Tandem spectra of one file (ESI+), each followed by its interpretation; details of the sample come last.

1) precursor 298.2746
161.1324; 7 C12H17+ / 147.1165; 10 C11H15+ / 137.1320; 7 C10H17+ / 133.1008; 16 C10H13+ / 123.1163; 20 C9H15+ / 121.1007; 11 C9H13+ / 119.0853; 15 C9H11+ / 109.1008; 44 C8H13+ / 107.0850; 17 C8H11+ / 105.0694; 13 C8H9+ / 97.1007; 34 C7H13+ / 95.0851; 92 C7H11+ / 93.0694; 15 C7H9+ / 91.0538; 12 C7H7+ / 85.1008; 16 C6H13+ / 83.0851; 35 C6H11+ / 81.0695; 100 C6H9+ / 79.0538; 14 C6H7+ / 71.0851; 65 C5H11+ / 69.0695; 58 C5H9+ / 67.0538; 51 C5H7+ / 57.0696; 83 C4H9+
ID: The ion is C18H36NO2+. (p = 1.00). Observed at 607 s.

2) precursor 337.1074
289.0868; 18 / 267.0654; 6 C16H11O4+ (C4H6O lost) / 266.0552; 7 / 261.0910; 22 C18H13O2+ (C2H4O3 lost) / 249.0893; 8 C17H13O2+ (C3H4O3 lost) / 231.0802; 23 C17H11O+ / 209.0590; 11 C14H9O2+ / 203.0843; 11 C16H11+ / 197.0590; 6 C13H9O2+ / 187.0745; 7 C12H11O2+ / 185.0593; 20 C12H9O2+ / 177.0903; 7 / 177.0552; 6 / 176.0457; 6 / 165.0912; 8 / 163.0391; 6 C9H7O3+ / 161.0595; 40 C10H9O2+ / 157.0631; 7 / 149.0594; 14 C9H9O2+ / 135.0437; 85 C8H7O2+ / 131.0487; 100 C9H7O+ / 103.0536; 13 C8H7+
ID: The ion is C20H17O5+. Class: Furanoid lignans. (p = 1.00). Observed at 607 s.

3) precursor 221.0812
193.0861; 18 C11H13O3+ (CO lost) / 191.0340; 19 C10H7O4+ (C2H6 lost) / 190.0626; 39 C11H10O3+• / 178.0627; 33 C10H10O3+• / 175.0391; 38 C10H7O3+ (C2H6O lost) / 163.0390; 98 C9H7O3+ (C3H6O lost) / 162.0675; 54 C10H10O2+• / 161.0596; 17 C10H9O2+ (C2H4O2 lost) / 160.0519; 23 C10H8O2+• / 149.0596; 21 C9H9O2+ (C3H4O2 lost) / 147.0440; 100 C9H7O2+ (C3H6O2 lost) / 135.0439; 47 C8H7O2+ (C4H6O2 lost) / 132.0568; 24 C9H8O+• / 131.0490; 18 C9H7O+ (C3H6O3 lost) / 130.0411; 34 C9H6O+• / 119.0490; 41 C8H7O+ / 118.0411; 15 C8H6O+• / 107.0489; 29 C7H7O+ / 104.0616; 14 C8H8+• / 102.0462; 29 C8H6+• / 91.0539; 28 C7H7+ / 79.0539; 17 C6H7+
ID: The ion is C12H13O4+. May be an in-source fragment. (p = 1.00). Observed at 609 s.

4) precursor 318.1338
221.0808; 100 C12H13O4+ (C5H7NO lost) / 206.0572; 17 C11H10O4+• / 193.0858; 39 C11H13O3+ / 191.0699; 4 C11H11O3+ / 191.0335; 11 C10H7O4+ / 190.0622; 50 C11H10O3+• / 189.0544; 5 C11H9O3+ / 178.0624; 9 / 176.0466; 2 / 175.0389; 3 C10H7O3+ / 163.0750; 3 C10H11O2+ / 163.0385; 4 C9H7O3+ caffeoyl acylium / 162.0672; 12 C10H10O2+• / 147.0437; 5 C9H7O2+ coumaroyl acylium
ID: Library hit: Piperlongumine; C17H19NO5; [M+H]+; COc1cc(C=CC(=O)N2CCC=CC2=O)cc(OC)c1OC. Observed at 610 s.

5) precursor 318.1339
221.0809; 100 C12H13O4+ (C5H7NO lost) / 206.0574; 19 C11H10O4+• / 193.0859; 42 C11H13O3+ / 191.0701; 5 C11H11O3+ / 191.0338; 10 C10H7O4+ / 190.0624; 56 C11H10O3+• / 189.0547; 5 C11H9O3+ / 178.0626; 9 / 177.0545; 2 C10H9O3+ feruloyl acylium / 176.0468; 3 / 175.0387; 3 C10H7O3+ / 163.0750; 3 C10H11O2+ / 163.0392; 4 C9H7O3+ caffeoyl acylium / 162.0675; 13 C10H10O2+• / 147.0440; 5 C9H7O2+ coumaroyl acylium
ID: Putatively Piperlongumine (C17H19NO5, [M+H]+): COc1cc(C=CC(=O)N2CCC=CC2=O)cc(OC)c1OC. Observed at 616 s.

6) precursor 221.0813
193.0863; 20 C11H13O3+ (CO lost) / 191.0341; 19 C10H7O4+ (C2H6 lost) / 190.0626; 39 C11H10O3+• / 178.0626; 34 C10H10O3+• / 175.0394; 36 C10H7O3+ (C2H6O lost) / 163.0390; 96 C9H7O3+ (C3H6O lost) / 162.0676; 52 C10H10O2+• / 161.0597; 16 C10H9O2+ (C2H4O2 lost) / 160.0517; 21 C10H8O2+• / 149.0597; 19 C9H9O2+ (C3H4O2 lost) / 147.0440; 100 C9H7O2+ (C3H6O2 lost) / 135.0439; 46 C8H7O2+ (C4H6O2 lost) / 132.0569; 22 C9H8O+• / 131.0490; 14 C9H7O+ (C3H6O3 lost) / 130.0411; 29 C9H6O+• / 119.0490; 40 C8H7O+ / 118.0413; 16 C8H6O+• / 107.0489; 26 C7H7O+ / 104.0618; 16 C8H8+• / 102.0461; 30 C8H6+• / 91.0539; 25 C7H7+ / 79.0539; 21 C6H7+
ID: The ion is C12H13O4+. May be an in-source fragment. (p = 1.00). Observed at 616 s.

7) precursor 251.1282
178.1306; 11 / 160.1198; 8 / 150.0627; 8 / 149.0595; 6 C9H9O2+ / 136.1194; 6 / 136.0614; 6 / 136.0477; 4 / 135.0433; 5 C8H7O2+ / 116.9654; 8 / 108.0519; 5 / 98.0678; 11 / 97.0642; 13 C6H9O+ / 82.0727; 19 / 81.0695; 28 C6H9+ / 79.0536; 6 C6H7+ / 71.8972; 4 / 70.0728; 10 / 70.0004; 6 / 69.0695; 12 C5H9+ / 68.9967; 13 C3HO2+ / 58.0729; 42 / 57.0696; 100 C4H9+
ID: The ion is C14H19O4+. (p = 0.91). Observed at 618 s.

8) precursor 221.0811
193.0861; 19 C11H13O3+ (CO lost) / 191.0338; 16 C10H7O4+ (C2H6 lost) / 190.0627; 33 C11H10O3+• / 178.0627; 36 C10H10O3+• / 175.0391; 35 C10H7O3+ (C2H6O lost) / 163.0389; 92 C9H7O3+ caffeoyl acylium / 162.0674; 50 C10H10O2+• / 161.0595; 14 C10H9O2+ (C2H4O2 lost) / 160.0518; 22 C10H8O2+• / 149.0598; 18 C9H9O2+ (C3H4O2 lost) / 148.0517; 13 C9H8O2+• / 147.0440; 100 C9H7O2+ coumaroyl acylium / 135.0439; 44 C8H7O2+ (C4H6O2 lost) / 132.0568; 24 C9H8O+• / 131.0488; 13 C9H7O+ (C3H6O3 lost) / 130.0411; 29 C9H6O+• / 119.0490; 37 C8H7O+ / 107.0488; 27 C7H7O+ / 103.0540; 13 C8H7+ / 102.0461; 27 C8H6+• / 91.0539; 24 C7H7+ benzyl/tropylium / 79.0539; 16 C6H7+
ID: 3,4,5-Trimethoxycinnamic acid, C12H14O5, [M+H-H2O]+, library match (level 2). SMILES OC(=O)C=Cc1cc(OC)c(OC)c(OC)c1. Observed at 624 s.

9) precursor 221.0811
193.0860; 21 C11H13O3+ (CO lost) / 191.0340; 21 C10H7O4+ (C2H6 lost) / 190.0624; 38 C11H10O3+• / 178.0625; 32 C10H10O3+• / 175.0389; 38 C10H7O3+ (C2H6O lost) / 163.0388; 94 C9H7O3+ caffeoyl acylium / 162.0673; 56 C10H10O2+• / 161.0595; 18 C10H9O2+ (C2H4O2 lost) / 160.0516; 19 C10H8O2+• / 149.0596; 20 C9H9O2+ (C3H4O2 lost) / 147.0438; 100 C9H7O2+ coumaroyl acylium / 135.0438; 50 C8H7O2+ (C4H6O2 lost) / 132.0567; 28 C9H8O+• / 131.0489; 17 C9H7O+ (C3H6O3 lost) / 130.0410; 31 C9H6O+• / 119.0489; 38 C8H7O+ / 118.0410; 15 C8H6O+• / 107.0488; 25 C7H7O+ / 104.0617; 12 / 102.0460; 30 C8H6+• / 91.0538; 27 C7H7+ benzyl/tropylium / 79.0538; 20 C6H7+
ID: [M+H-H2O]+, C12H14O5, COc1cc(C=CC(=O)O)cc(OC)c1OC, 3,4,5-Trimethoxycinnamic acid [level 2]. Observed at 632 s.

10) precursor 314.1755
229.0859; 9 C14H13O3+ (C5H11N lost) / 201.0898; 5 C13H13O2+ / 187.0750; 100 C12H11O2+ / 185.0596; 5 C12H9O2+ / 173.0595; 7 C11H9O2+ / 157.0643; 22 C11H9O+ / 140.1067; 6 C8H14NO+ / 135.0436; 41 C8H7O2+ / 129.0696; 13 C10H9+ / 121.1010; 4 / 112.0753; 31 C6H10NO+ / 107.0487; 8 C7H7O+ / 95.0854; 4 C7H11+ / 86.0960; 84 C5H12N+ / 84.0804; 16 C5H10N+ / 81.0696; 6 C6H9+ / 80.9616; 3 / 73.0777; 3 / 69.0694; 11 C5H9+ / 67.0540; 4 / 58.0648; 13 C3H8N+
ID: The ion is C19H24NO3+. (p = 0.95). Observed at 633 s.

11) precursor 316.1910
229.0864; 10 / 211.0777; 3 / 201.0907; 5 C13H13O2+ / 199.0741; 5 C13H11O2+ / 187.0752; 100 C12H11O2+ / 185.0589; 7 C12H9O2+ / 181.0641; 3 / 173.0597; 10 C11H9O2+ / 171.0805; 9 C12H11O+ / 161.0603; 5 / 157.0643; 23 C11H9O+ / 142.1222; 6 C8H16NO+ / 135.0435; 11 C8H7O2+ / 131.0496; 4 / 129.0694; 17 C10H9+ / 106.0858; 16 C4H12NO2+ / 88.1117; 13 C5H14N+ / 88.0752; 11 C4H10NO+ / 83.0853; 3 / 81.0695; 5 C6H9+ / 71.0852; 8 C5H11+ / 70.0648; 4 C4H8N+
ID: The ion is C19H26NO3+. (p = 0.99). Observed at 640 s.

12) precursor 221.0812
193.0859; 17 C11H13O3+ (CO lost) / 191.0339; 15 C10H7O4+ (C2H6 lost) / 190.0626; 33 C11H10O3+• / 178.0627; 35 C10H10O3+• / 175.0390; 39 C10H7O3+ (C2H6O lost) / 163.0389; 96 C9H7O3+ (C3H6O lost) / 162.0675; 50 C10H10O2+• / 161.0596; 18 C10H9O2+ (C2H4O2 lost) / 160.0518; 17 C10H8O2+• / 149.0596; 24 C9H9O2+ (C3H4O2 lost) / 147.0440; 100 C9H7O2+ (C3H6O2 lost) / 135.0438; 48 C8H7O2+ (C4H6O2 lost) / 132.0568; 30 C9H8O+• / 131.0489; 19 C9H7O+ (C3H6O3 lost) / 130.0412; 26 C9H6O+• / 119.0490; 41 C8H7O+ / 107.0488; 25 C7H7O+ / 104.0618; 15 C8H8+• / 103.0540; 14 C8H7+ / 102.0462; 33 C8H6+• / 91.0539; 27 C7H7+ / 79.0539; 17 C6H7+
ID: The ion is C12H13O4+. Class: Cinnamic acids and derivatives. May be an in-source fragment. (p = 1.00). Observed at 642 s.

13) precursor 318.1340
221.0808; 100 C12H13O4+ (C5H7NO lost) / 206.0572; 18 C11H10O4+• / 193.0858; 41 C11H13O3+ / 191.0698; 4 C11H11O3+ / 191.0337; 11 C10H7O4+ / 190.0622; 55 C11H10O3+• / 189.0547; 5 C11H9O3+ / 178.0626; 9 / 177.0545; 2 C10H9O3+ feruloyl acylium / 176.0469; 3 / 175.0388; 2 C10H7O3+ / 163.0752; 2 C10H11O2+ / 163.0389; 4 C9H7O3+ caffeoyl acylium / 162.0674; 12 C10H10O2+• / 161.0600; 2 C10H9O2+ / 147.0440; 4 C9H7O2+ coumaroyl acylium
ID: Putatively Piperlongumine (C17H19NO5, [M+H]+): COc1cc(C=CC(=O)N2CCC=CC2=O)cc(OC)c1OC. Observed at 643 s.

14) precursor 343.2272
240.2320; 28 / 165.0909; 19 C10H13O2+ / 163.1116; 27 C11H15O+ / 151.0751; 64 C9H11O2+ / 147.0806; 18 C10H11O+ / 145.1009; 100 C11H13+ / 135.1166; 19 C10H15+ / 135.0801; 25 C9H11O+ / 123.0800; 23 C8H11O+ / 121.1009; 21 C9H13+ / 121.0645; 22 C8H9O+ / 119.0852; 29 C9H11+ / 117.0696; 34 C9H9+ / 107.0852; 62 C8H11+ / 105.0695; 66 C8H9+ / 95.0852; 80 C7H11+ / 95.0488; 44 C6H7O+ / 93.0695; 71 C7H9+ / 91.0539; 21 C7H7+ / 81.0695; 24 C6H9+ / 79.0539; 16 C6H7+ / 71.0488; 18 C4H7O+
ID: The ion is C22H31O3+. (p = 1.00). Observed at 647 s.

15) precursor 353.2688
261.2208; 15 C18H29O+ (C3H8O3 lost) / 173.1324; 18 C13H17+ / 159.1168; 21 C12H15+ / 149.1323; 29 C11H17+ / 147.1166; 16 C11H15+ / 145.1013; 19 C11H13+ / 135.1167; 41 C10H15+ / 135.0439; 16 C8H7O2+ / 133.1011; 22 C10H13+ / 131.0852; 29 C10H11+ / 123.1166; 18 C9H15+ / 121.1008; 40 C9H13+ / 119.0853; 20 C9H11+ / 109.1009; 41 C8H13+ / 107.0852; 47 C8H11+ / 105.0695; 22 C8H9+ / 95.0852; 75 C7H11+ / 93.0696; 66 C7H9+ / 91.0539; 17 C7H7+ / 81.0696; 100 C6H9+ / 79.0539; 44 C6H7+ / 67.0540; 78 C5H7+
ID: [M+H]+ of MG 18:3, C21H36O4. (p = 0.93). Observed at 650 s.

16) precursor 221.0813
193.0858; 20 C11H13O3+ (CO lost) / 191.0342; 18 C10H7O4+ (C2H6 lost) / 190.0625; 33 C11H10O3+• / 178.0625; 38 C10H10O3+• / 177.0548; 15 C10H9O3+ feruloyl acylium / 175.0391; 42 C10H7O3+ (C2H6O lost) / 163.0390; 100 C9H7O3+ caffeoyl acylium / 162.0674; 55 C10H10O2+• / 161.0595; 17 C10H9O2+ (C2H4O2 lost) / 160.0519; 23 C10H8O2+• / 149.0597; 19 C9H9O2+ (C3H4O2 lost) / 147.0440; 98 C9H7O2+ coumaroyl acylium / 135.0439; 45 C8H7O2+ (C4H6O2 lost) / 132.0568; 27 C9H8O+• / 131.0490; 23 C9H7O+ (C3H6O3 lost) / 130.0412; 30 C9H6O+• / 119.0490; 40 C8H7O+ / 118.0411; 20 C8H6O+• / 107.0489; 23 C7H7O+ / 102.0462; 29 C8H6+• / 91.0539; 24 C7H7+ benzyl/tropylium / 79.0539; 14 C6H7+
ID: 3,4,5-Trimethoxycinnamic acid, C12H14O5, [M+H-H2O]+, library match (level 2). SMILES COc1cc(C=CC(=O)O)cc(OC)c1OC. Observed at 653 s.

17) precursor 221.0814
193.0861; 16 C11H13O3+ (CO lost) / 191.0337; 21 C10H7O4+ (C2H6 lost) / 190.0626; 40 C11H10O3+• / 178.0625; 35 C10H10O3+• / 175.0392; 35 C10H7O3+ (C2H6O lost) / 163.0390; 100 C9H7O3+ caffeoyl acylium / 162.0675; 58 C10H10O2+• / 161.0594; 18 C10H9O2+ (C2H4O2 lost) / 160.0519; 25 C10H8O2+• / 149.0597; 23 C9H9O2+ (C3H4O2 lost) / 147.0440; 100 C9H7O2+ coumaroyl acylium / 135.0439; 52 C8H7O2+ (C4H6O2 lost) / 132.0567; 21 C9H8O+• / 131.0490; 16 C9H7O+ (C3H6O3 lost) / 130.0411; 32 C9H6O+• / 119.0489; 42 C8H7O+ / 118.0413; 14 C8H6O+• / 107.0490; 25 C7H7O+ / 103.0539; 15 C8H7+ / 102.0461; 29 C8H6+• / 91.0540; 29 C7H7+ benzyl/tropylium / 79.0539; 18 C6H7+
ID: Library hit: 3,4,5-Trimethoxycinnamic acid; C12H14O5; [M+H-H2O]+; COc1cc(C=CC(=O)O)cc(OC)c1OC. Observed at 656 s.

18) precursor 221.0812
193.0859; 11 C11H13O3+ (CO lost) / 191.0344; 12 / 190.0625; 27 C11H10O3+• / 178.0626; 21 C10H10O3+• / 175.0389; 29 C10H7O3+ (C2H6O lost) / 163.0390; 71 C9H7O3+ (C3H6O lost) / 162.0675; 37 C10H10O2+• / 161.0596; 11 C10H9O2+ (C2H4O2 lost) / 160.0518; 13 C10H8O2+• / 149.0594; 15 C9H9O2+ (C3H4O2 lost) / 148.0517; 12 C9H8O2+• / 147.0440; 100 C9H7O2+ (C3H6O2 lost) / 135.0438; 33 C8H7O2+ (C4H6O2 lost) / 132.0568; 17 C9H8O+• / 130.0412; 18 C9H6O+• / 119.0489; 36 C8H7O+ / 107.0490; 19 C7H7O+ / 104.0619; 11 C8H8+• / 102.0462; 22 C8H6+• / 91.0539; 26 C7H7+ / 79.0539; 13 C6H7+ / 57.0697; 32 C4H9+
ID: The ion is C12H13O4+. May be an in-source fragment. (p = 1.00). Observed at 660 s.

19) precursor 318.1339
221.0813; 100 / 206.0576; 19 C11H10O4+• / 193.0861; 41 C11H13O3+ / 191.0700; 4 C11H11O3+ / 191.0341; 10 C10H7O4+ / 190.0626; 54 C11H10O3+• / 189.0549; 4 C11H9O3+ / 178.0628; 10 C10H10O3+• / 177.0549; 2 C10H9O3+ feruloyl acylium / 176.0472; 3 / 175.0397; 3 / 163.0753; 3 C10H11O2+ / 163.0390; 4 C9H7O3+ caffeoyl acylium / 162.0675; 12 C10H10O2+• / 161.0597; 2 C10H9O2+ / 147.0441; 5 C9H7O2+ coumaroyl acylium
ID: C17H19NO5, seen as [M+H]+. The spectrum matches Piperlongumine, O(C)c1cc(C=CC(=O)N2CCC=CC2=O)cc(OC)c1OC (MSI level 2). Observed at 661 s.

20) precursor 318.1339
221.0812; 100 / 206.0577; 19 C11H10O4+• / 193.0861; 41 C11H13O3+ / 191.0701; 4 C11H11O3+ / 191.0342; 11 C10H7O4+ / 190.0625; 53 C11H10O3+• / 189.0548; 5 C11H9O3+ / 178.0626; 10 / 176.0470; 2 / 175.0389; 3 C10H7O3+ / 163.0753; 3 C10H11O2+ / 163.0390; 3 C9H7O3+ caffeoyl acylium / 162.0675; 13 C10H10O2+• / 147.0442; 5 C9H7O2+ coumaroyl acylium
ID: Piperlongumine, C17H19NO5, [M+H]+, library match (level 2). SMILES COc1cc(C=CC(=O)N2CCC=CC2=O)cc(OC)c1OC. Observed at 664 s.

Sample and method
Sample origin: Piper fimbriulatum
Study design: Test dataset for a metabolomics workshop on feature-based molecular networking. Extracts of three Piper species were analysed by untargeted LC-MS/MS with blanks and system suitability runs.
Method: Orbitrap ID-X, LC-MS/MS
Dataset: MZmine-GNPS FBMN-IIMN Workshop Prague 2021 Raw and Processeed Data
